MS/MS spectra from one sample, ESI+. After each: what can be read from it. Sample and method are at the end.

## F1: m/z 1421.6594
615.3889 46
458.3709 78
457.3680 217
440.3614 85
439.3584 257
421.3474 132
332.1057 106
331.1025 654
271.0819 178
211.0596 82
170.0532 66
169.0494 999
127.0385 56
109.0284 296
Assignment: No confident match or formula. Retention 325 s.

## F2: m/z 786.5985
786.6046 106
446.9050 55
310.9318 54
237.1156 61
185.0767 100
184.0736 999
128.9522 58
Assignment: Lipid: PC 36:2 (C44H84NO8P, [M+H]+). Retention 566 s.
Annotated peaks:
184.0736 C5H15NO4P+
786.6046 C44H85NO8P+ (precursor)

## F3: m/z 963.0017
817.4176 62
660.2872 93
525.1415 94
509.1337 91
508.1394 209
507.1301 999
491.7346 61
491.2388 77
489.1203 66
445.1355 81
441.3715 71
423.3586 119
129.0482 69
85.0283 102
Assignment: Unknown. Retention 349 s.

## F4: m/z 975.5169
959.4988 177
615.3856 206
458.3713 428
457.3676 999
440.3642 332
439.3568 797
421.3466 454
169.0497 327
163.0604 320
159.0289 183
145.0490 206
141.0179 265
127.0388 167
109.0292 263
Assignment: C48H79O20+; most likely C48H78O20 as [M+H]+. No structure assigned. Retention 324 s.
Annotated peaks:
109.0292 C6H5O2+
127.0388 C6H7O3+
141.0179 C6H5O4+
145.0490 C6H9O4+
159.0289 C6H7O5+
163.0604 C6H11O5+
169.0497 C8H9O4+
421.3466 C30H45O+
439.3568 C30H47O2+
440.3642 C30H48O2+•
457.3676 C30H49O3+

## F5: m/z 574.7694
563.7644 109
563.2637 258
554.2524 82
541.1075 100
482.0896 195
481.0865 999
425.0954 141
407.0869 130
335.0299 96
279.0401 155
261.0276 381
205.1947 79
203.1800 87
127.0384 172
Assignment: Not annotated. Retention 365 s.

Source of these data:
Source given for the study: food metagenome
Instrument: maXis
Study design: Untargeted LC-MS/MS of peanut-based food products (peanut powder with amylase, corn-soy blends, ready-to-use supplementary food) extracted with ethanol or methanol. The design compares extraction solvents across products.
Method: C18 RP-UHPLC maXis positive
Material: corn-soy blend plus
Extract: methanol
Study: Peanut powders and RUSF
